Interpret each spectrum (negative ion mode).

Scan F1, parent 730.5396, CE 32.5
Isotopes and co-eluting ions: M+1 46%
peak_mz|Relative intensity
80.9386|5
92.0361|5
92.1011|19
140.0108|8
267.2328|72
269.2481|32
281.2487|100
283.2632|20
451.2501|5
Lipid: PE 35:1 (C40H78NO8P, [M-H]-). Elutes at 3.4 min.
Peak assignments: 283.2632 = C18H35O2-; 281.2487 = C18H33O2-; 269.2481 = C17H33O2-; 267.2328 = C17H31O2-; 140.0108 = C2H7NO4P-; 92.0361 = C2H6NO3-

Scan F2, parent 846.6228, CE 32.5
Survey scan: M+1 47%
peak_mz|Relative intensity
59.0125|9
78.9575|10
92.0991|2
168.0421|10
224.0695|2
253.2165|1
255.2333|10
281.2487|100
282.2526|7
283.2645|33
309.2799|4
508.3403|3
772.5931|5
Ion C46H89NO10P-, likely [M+CH3COO]- of C44H86NO8P; structure open. Elutes at 3.4 min.
Peak assignments: 283.2645 = C18H35O2-; 281.2487 = C18H33O2-; 255.2333 = C16H31O2-; 168.0421 = C4H11NO4P-

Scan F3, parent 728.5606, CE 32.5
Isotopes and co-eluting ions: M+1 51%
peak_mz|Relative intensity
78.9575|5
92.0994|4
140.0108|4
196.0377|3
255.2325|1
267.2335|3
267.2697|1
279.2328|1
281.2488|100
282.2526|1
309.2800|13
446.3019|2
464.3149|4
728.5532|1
Ion C41H79NO7P-, likely [M-H]- of C41H80NO7P; structure open. Elutes at 3.4 min.
Peak assignments: 728.5532 = C41H79NO7P- (precursor); 464.3149 = C23H47NO6P-; 309.2800 = C20H37O2-; 281.2488 = C18H33O2-; 140.0108 = C2H7NO4P-

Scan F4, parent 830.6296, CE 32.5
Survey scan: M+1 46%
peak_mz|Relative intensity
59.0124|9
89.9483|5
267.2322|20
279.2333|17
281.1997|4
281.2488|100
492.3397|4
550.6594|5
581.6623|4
Ion C46H89NO9P-, likely [M+CH3COO]- of C44H86NO7P; structure open. Likely class: Glycerophospholipids. Elutes at 3.4 min.
Peak assignments: 281.2488 = C18H33O2-; 279.2333 = C18H31O2-; 267.2322 = C17H31O2-

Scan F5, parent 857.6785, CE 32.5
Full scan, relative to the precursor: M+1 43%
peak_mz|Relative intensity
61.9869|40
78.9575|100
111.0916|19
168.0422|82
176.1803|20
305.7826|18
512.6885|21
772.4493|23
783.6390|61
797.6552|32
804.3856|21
Level 3: SM 42:2;O2 | C47H93N2O6P | [M+HCOO]-. Elutes at 3.4 min.
Peak assignments: 797.6552 = C46H90N2O6P- (C2H4O2 lost); 783.6390 = C45H88N2O6P- (C3H6O2 lost); 168.0422 = C4H11NO4P-

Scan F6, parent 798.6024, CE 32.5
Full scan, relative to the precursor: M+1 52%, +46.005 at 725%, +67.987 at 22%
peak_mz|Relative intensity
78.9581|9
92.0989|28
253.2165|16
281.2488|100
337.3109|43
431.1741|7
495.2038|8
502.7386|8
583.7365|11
Ion C45H85NO8P-, likely [M-H]- of C45H86NO8P; structure open. Elutes at 3.5 min.
Peak assignments: 337.3109 = C22H41O2-; 281.2488 = C18H33O2-; 253.2165 = C16H29O2-; 78.9581 = O3P-

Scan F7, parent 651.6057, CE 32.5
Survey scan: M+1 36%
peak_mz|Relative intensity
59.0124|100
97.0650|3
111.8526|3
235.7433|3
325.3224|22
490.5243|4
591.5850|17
Unassigned. Elutes at 3.5 min.

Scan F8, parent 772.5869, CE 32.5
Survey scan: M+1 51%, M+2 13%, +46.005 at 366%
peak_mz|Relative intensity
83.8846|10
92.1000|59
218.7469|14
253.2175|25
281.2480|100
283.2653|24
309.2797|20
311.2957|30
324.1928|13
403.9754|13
Lipid PE 38:1 (C43H84NO8P, [M-H]-); chains and positions are not fixed. Elutes at 3.5 min.
Peak assignments: 311.2957 = C20H39O2-; 309.2797 = C20H37O2-; 281.2480 = C18H33O2-; 253.2175 = C16H29O2-

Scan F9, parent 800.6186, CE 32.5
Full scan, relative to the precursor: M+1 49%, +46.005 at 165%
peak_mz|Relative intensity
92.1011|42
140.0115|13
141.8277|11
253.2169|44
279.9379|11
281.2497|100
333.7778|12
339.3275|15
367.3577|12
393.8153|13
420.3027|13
Lipid: PE 40:1 (C45H88NO8P, [M-H]-). Sum composition; the individual chains are not resolved. Elutes at 3.6 min.
Peak assignments: 367.3577 = C24H47O2-; 339.3275 = C22H43O2-; 253.2169 = C16H29O2-; 140.0115 = C2H7NO4P-

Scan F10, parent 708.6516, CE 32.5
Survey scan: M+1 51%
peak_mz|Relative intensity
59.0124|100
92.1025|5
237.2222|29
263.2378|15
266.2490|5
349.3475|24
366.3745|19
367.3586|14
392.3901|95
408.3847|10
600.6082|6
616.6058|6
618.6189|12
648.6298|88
Cer 42:1;O2, C42H83NO3, [M+CH3COO]- (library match). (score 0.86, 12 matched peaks). Elutes at 3.6 min.
Peak assignments: 648.6298 = C42H82NO3- (C2H4O2 lost); 618.6189 = C41H80NO2- (C3H6O3 lost); 600.6082 = C41H78NO-; 408.3847 = C26H50NO2-; 392.3901 = C26H50NO-; 367.3586 = C24H47O2-; 366.3745 = C24H48NO-; 349.3475 = C24H45O-; 263.2378 = C18H31O-; 237.2222 = C16H29O-

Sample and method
Source: Homo sapiens
Instrument: Thermo Q Exactive Orbitrap
Method: negative ion mode, C18 reversed phase
Extract: methanol
Material: melanoma cells
Strain: A375
Sample: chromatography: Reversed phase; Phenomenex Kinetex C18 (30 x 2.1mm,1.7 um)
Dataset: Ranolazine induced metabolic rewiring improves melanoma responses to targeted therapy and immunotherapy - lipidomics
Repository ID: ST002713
